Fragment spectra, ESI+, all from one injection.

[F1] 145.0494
10-100%: 71.0498 [C4H7O+ (C2H2O3 lost)]; 99.0445 [C5H7O2+ (CH2O2 lost)]; 122.0195; 127.0392 [C6H7O3+ (H2O lost)]; 145.0496 [C6H9O4+ (precursor)]. 0-10%: 81.0341 [C5H5O+ (CH2O2 + H2O lost)]; 85.0290 [C4H5O2+ (C2H4O2 lost)]; 85.0482; 97.0081.
Interpretation: Composition C6H9O4+; not identified further. Confidence 1.00. Retention time: 34 s.

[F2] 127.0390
10-100%: 81.0341 [C5H5O+ (CH2O2 lost)]; 85.0514; 109.0287 [C6H5O2+ (H2O lost)]; 127.0392 [C6H7O3+ (precursor)].
Interpretation: Composition C6H7O3+; not identified further. Confidence 1.00. Retention time: 35 s.

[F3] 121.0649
10-100%: 91.0548 [C7H7+ (CH2O lost)]; 93.0704 [C7H9+ (CO lost)]; 95.0497 [C6H7O+ (C2H2 lost)]; 103.0547 [C8H7+ (H2O lost)]; 121.0651 [C8H9O+ (precursor)]. 0-10%: 79.0549 [C6H7+ (C2H2O lost)]; 84.9604; 105.0451.
Interpretation: Composition C8H9O+; not identified further. Likely class: Benzene and substituted derivatives. Confidence 1.00. Retention time: 41 s.

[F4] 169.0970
10-100%: 70.0659 [C4H8N+ (C4H5NO2 lost)]; 81.0705 [C6H9+ (C2H4N2O2 lost)]; 98.0606 [C5H8NO+ (C3H5NO lost)]; 111.0445 [C6H7O2+ (C2H6N2 lost)]; 125.0599 [C7H9O2+ (CH4N2 lost)]; 169.0973 [C8H13N2O2+ (precursor)]. 0-10%: 71.0497 [C4H7O+ (C4H6N2O lost)]; 72.0451 [C3H6NO+ (C5H7NO lost)]; 79.0547 [C6H7+ (C2H6N2O2 lost)]; 81.0340 [C5H5O+ (C3H8N2O lost)]; 95.0496 [C6H7O+ (C2H6N2O lost)]; 95.0860 [C7H11+ (CH2N2O2 lost)]; 96.0812 [C6H10N+ (C2H3NO2 lost)]; 109.0289 [C6H5O2+ (C2H8N2 lost)]; 109.0653 [C7H9O+ (CH4N2O lost)]; 109.1017; 113.1077 [C6H13N2+ (C2O2 lost)]; 123.0442 [C7H7O2+ (CH6N2 lost)]; 123.0809; 123.1169; 127.0393; 141.0547; 141.1017 [C7H13N2O+ (CO lost)]; 151.0390; 151.0755; 151.0870 [C8H11N2O+ (H2O lost)].
Interpretation: Composition C8H13N2O2+; not identified further. Confidence 0.99. Retention time: 42 s.

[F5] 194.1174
10-100%: 107.0496 [C7H7O+ (C4H9NO lost)]; 135.0442 [C8H7O2+ (C3H9N lost)]; 194.1177 [C11H16NO2+ (precursor)].
Interpretation: Composition C11H16NO2+; not identified further. Confidence 0.99. Retention time: 42 s.

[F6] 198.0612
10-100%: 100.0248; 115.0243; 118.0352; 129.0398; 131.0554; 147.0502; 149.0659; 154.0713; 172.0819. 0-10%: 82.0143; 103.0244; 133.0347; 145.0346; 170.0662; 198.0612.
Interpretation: Not annotated. Retention time: 49 s.

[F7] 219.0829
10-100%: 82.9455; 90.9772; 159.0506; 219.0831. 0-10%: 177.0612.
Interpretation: Not annotated. Retention time: 67 s.

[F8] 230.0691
10-100%: 108.0117 [C2H6NO2S+]; 120.0116 [C3H6NO2S+]; 126.0221 [C2H8NO3S+]; 138.0220 [C3H8NO3S+ (C3H8O3 lost)]; 164.0376 [C5H10NO3S+ (CH6O3 lost)]; 230.0693 [C6H16NO6S+ (precursor)]. 0-10%: 212.0587 [C6H14NO5S+ (H2O lost)].
Interpretation: Putatively TES (C6H15NO6S, [M+H]+): N(CCS(=O)(=O)O)C(CO)(CO)CO. Class: Organic acids and derivatives / Organic sulfonic acids and derivatives. Retention time: 74 s.

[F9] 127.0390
10-100%: 81.0341 [C5H5O+ (CH2O2 lost)]; 83.0134 [C4H3O2+ (C2H4O lost)]; 83.0498 [C5H7O+ (CO2 lost)]; 99.0445 [C5H7O2+ (CO lost)]; 109.0288 [C6H5O2+ (H2O lost)]; 127.0392 [C6H7O3+ (precursor)]. 0-10%: 71.0499 [C4H7O+ (C2O2 lost)]; 85.0290 [C4H5O2+ (C2H2O lost)]; 85.0515; 97.0289 [C5H5O2+ (CH2O lost)].
Interpretation: Composition C6H7O3+; not identified further. Confidence 1.00. Retention time: 75 s.

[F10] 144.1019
10-100%: 85.0290 [C4H5O2+ (C3H9N lost)]; 144.1019 [C7H14NO2+ (precursor)]. 0-10%: 84.0450 [C4H6NO+ (C3H8O lost)]; 84.0814 [C5H10N+ (C2H4O2 lost)]; 85.0653 [C5H9O+ (C2H5NO lost)]; 98.0718; 98.0969 [C6H12N+ (CH2O2 lost)]; 102.0553 [C4H8NO2+ (C3H6 lost)]; 126.0551.
Interpretation: Composition C7H14NO2+; not identified further. Confidence 1.00. Retention time: 75 s.

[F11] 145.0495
10-100%: 71.0499 [C4H7O+ (C2H2O3 lost)]; 81.0341 [C5H5O+ (CH2O2 + H2O lost)]; 83.0134 [C4H3O2+ (C2H6O2 lost)]; 85.0290 [C4H5O2+ (C2H4O2 lost)]; 86.0970; 87.0083 [C3H3O3+ (C3H6O lost)]; 99.0445 [C5H7O2+ (CH2O2 lost)]; 101.0238 [C4H5O3+ (C2H4O lost)]; 127.0392 [C6H7O3+ (H2O lost)]; 145.0497 [C6H9O4+ (precursor)]. 0-10%: 71.0135 [C3H3O2+ (C3H6O2 lost)]; 83.0498 [C5H7O+ (CH2O3 lost)]; 85.0482; 97.0289 [C5H5O2+ (CH4O2 lost)]; 109.0287 [C6H5O2+ (2 H2O lost)]; 128.1072.
Interpretation: Formula only (level 4): ion C6H9O4+; adduct uncertain. Retention time: 84 s.

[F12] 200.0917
10-100%: 70.0658 [C4H8N+]; 115.0869; 116.0709 [C5H10NO2+ (C4H4O2 lost)]; 154.0863 [C8H12NO2+ (CH2O2 lost)]; 183.1129. 0-10%: 84.0814 [C5H10N+]; 85.0290 [C4H5O2+]; 86.0607 [C4H8NO+]; 114.0665; 154.0977; 172.0718; 182.0937; 200.0896.
Interpretation: C9H14NO4+; most likely C9H13NO4 as [M+H]+. No structure assigned. Likely class: Carboxylic acids and derivatives. Confidence 0.93. Retention time: 90 s.
Ranked candidates for C9H13NO4 [M+H]+: 0.14 1-(3-oxobutanoyl)pyrrolidine-2-carboxylic acid, CC(=O)CC(=O)N1CCCC1C(=O)O (in silico) | 0.06 1-(4-oxobutanoyl)pyrrolidine-2-carboxylic acid, O=CCCC(=O)N1CCCC1C(=O)O | 0.06 (2-oxo-2-pyrrolidin-2-ylacetyl) propanoate, CCC(=O)OC(=O)C(=O)C1CCCN1 | 0.74 other

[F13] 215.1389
10-100%: 72.0815 [C4H10N+]; 215.1388 [C10H19N2O3+ (precursor)]. 0-10%: 70.0659 [C4H8N+]; 84.0449 [C4H6NO+]; 86.0605 [C4H8NO+]; 86.0971 [C5H12N+]; 98.0606 [C5H8NO+]; 100.0763 [C5H10NO+]; 102.0553 [C4H8NO2+]; 112.0394 [C5H6NO2+]; 112.0760 [C6H10NO+]; 114.0555 [C5H8NO2+]; 125.0825; 128.0709 [C6H10NO2+ (C4H9NO lost)]; 141.0660 [C6H9N2O2+ (C4H10O lost)]; 151.0864 [C8H11N2O+ (C2H8O2 lost)]; 151.0979; 156.0654 [C7H10NO3+ (C3H9N lost)]; 167.0818 [C8H11N2O2+ (C2H8O lost)]; 169.0966 [C8H13N2O2+ (C2H6O lost)]; 169.1096; 169.1335 [C9H17N2O+ (CH2O2 lost)]; 171.0882; 172.0718; 172.9525; 173.0922 [C7H13N2O3+ (C3H6 lost)]; 197.0918; 197.1276.
Interpretation: C10H19N2O3+; most likely C10H18N2O3 as [M+H]+. No structure assigned. Confidence 0.91. Retention time: 92 s.
Ranked candidates for C10H18N2O3 [M+H]+: 0.06 H-Pro-Val-OH, CC(C)C(NC(=O)C1CCCN1)C(=O)O | 0.05 1-[2-(propan-2-ylamino)acetyl]pyrrolidine-2-carboxylic acid, CC(C)NCC(=O)N1CCCC1C(=O)O | 0.89 other

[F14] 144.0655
10-100%: 70.0658 [C4H8N+ (C2H2O3 lost)]; 84.0450 [C4H6NO+ (C2H4O2 lost)]; 84.0814; 85.0290 [C4H5O2+ (C2H5NO lost)]; 98.0605 [C5H8NO+ (CH2O2 lost)]; 98.0969; 144.0656 [C6H10NO3+ (precursor)]. 0-10%: 102.0554 [C4H8NO2+ (C2H2O lost)]; 126.0552 [C6H8NO2+ (H2O lost)].
Interpretation: Composition C6H10NO3+; not identified further. Confidence 1.00. Retention time: 94 s.

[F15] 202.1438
10-100%: 70.0659 [C4H8N+]; 84.0450 [C4H6NO+]; 102.0919 [C5H12NO+]; 112.0873; 120.0117; 130.0500 [C5H8NO3+ (C5H12 lost)]; 156.0766; 184.1332 [C10H18NO2+ (H2O lost)]; 202.1440 [C10H20NO3+ (precursor)]. 0-10%: 74.0066; 74.0720; 84.0815 [C5H10N+]; 85.0654 [C5H9O+]; 86.0971 [C5H12N+]; 88.0398 [C3H6NO2+]; 90.0555 [C3H8NO2+]; 100.0762 [C5H10NO+]; 114.0553 [C5H8NO2+ (C5H12O lost)]; 123.1172 [C9H15+ (CH5NO3 lost)]; 128.0704 [C6H10NO2+ (C4H10O lost)]; 128.1071 [C7H14NO+ (C3H6O2 lost)]; 138.0551; 142.0863 [C7H12NO2+ (C3H8O lost)]; 156.1014 [C8H14NO2+ (C2H6O lost)]; 170.0927.
Interpretation: C10H20NO3+; most likely C10H19NO3 as [M+H]+. No structure assigned. Confidence 0.92. Retention time: 95 s.
Ranked candidates for C10H19NO3 [M+H]+: 0.24 CC(=O)CC(C)NC(C(=O)O)C(C)C | 0.76 other

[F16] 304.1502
10-100%: 72.0815 [C4H10N+]; 86.0970 [C5H12N+]; 129.1024 [C6H13N2O+]; 148.0605 [C5H10NO4+]; 171.1492 [C9H19N2O+]; 199.1443 [C10H19N2O2+]. 0-10%: 84.0449 [C4H6NO+]; 84.0813 [C5H10N+]; 130.0501 [C5H8NO3+]; 157.0971 [C7H13N2O2+].
Interpretation: C12H22N3O6+; most likely C12H21N3O6 as [M+H]+. No structure assigned. Confidence 0.97. Retention time: 108 s.

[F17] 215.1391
10-100%: 70.0659 [C4H8N+]; 71.0692. 0-10%: 72.0725; 84.0450 [C4H6NO+]; 84.0814 [C5H10N+]; 106.0503 [C3H8NO3+].
Interpretation: C10H19N2O3+; most likely C10H18N2O3 as [M+H]+. No structure assigned. Likely class: Carboxylic acids and derivatives. Confidence 0.92. Retention time: 114 s.
Ranked candidates for C10H18N2O3 [M+H]+: 0.12 H-Pro-Val-OH, CC(C)C(NC(=O)C1CCCN1)C(=O)O | 0.88 other

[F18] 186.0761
10-100%: 70.0658 [C4H8N+]; 84.0451 [C4H6NO+]; 85.0291 [C4H5O2+]; 114.0553 [C5H8NO2+ (C3H4O2 lost)]; 115.0869; 126.0552 [C6H8NO2+ (C2H4O2 lost)]; 128.0708 [C6H10NO2+ (C2H2O2 lost)]; 140.0819; 140.1072; 140.1434; 186.0758 [C8H12NO4+ (precursor)]. 0-10%: 82.0657 [C5H8N+]; 84.0814 [C5H10N+]; 86.0606 [C4H8NO+]; 87.0558; 98.0606 [C5H8NO+ (C3H4O3 lost)]; 127.0390 [C6H7O3+ (C2H5NO lost)]; 138.0554 [C7H8NO2+ (CH4O2 lost)]; 140.0708 [C7H10NO2+ (CH2O2 lost)]; 144.0658 [C6H10NO3+ (C2H2O lost)]; 168.0653 [C8H10NO3+ (H2O lost)]; 169.0612.
Interpretation: Composition C8H12NO4+; not identified further. Confidence 1.00. Retention time: 126 s.

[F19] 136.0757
10-100%: 91.0548 [C7H7+ (CH3NO lost)]; 119.0494 [C8H7O+ (NH3 lost)]; 136.0754 [C8H10NO+ (precursor)]. 0-10%: 118.0654 [C8H8N+ (H2O lost)]; 119.0365.
Interpretation: Composition C8H10NO+; not identified further. Confidence 1.00. Retention time: 126 s.

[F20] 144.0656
10-100%: 84.0450 [C4H6NO+ (C2H4O2 lost)]; 85.0290 [C4H5O2+ (C2H5NO lost)]; 98.0605 [C5H8NO+ (CH2O2 lost)]; 98.0969; 126.0552 [C6H8NO2+ (H2O lost)]; 144.0656 [C6H10NO3+ (precursor)]. 0-10%: 70.0659 [C4H8N+ (C2H2O3 lost)]; 102.0554 [C4H8NO2+ (C2H2O lost)]; 116.0708 [C5H10NO2+ (CO lost)].
Interpretation: Composition C6H10NO3+; not identified further. Confidence 1.00. Retention time: 127 s.

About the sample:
Acquired on: Q Exactive
Run type: medium control
Medium: SY
Extract: PBS
Dataset: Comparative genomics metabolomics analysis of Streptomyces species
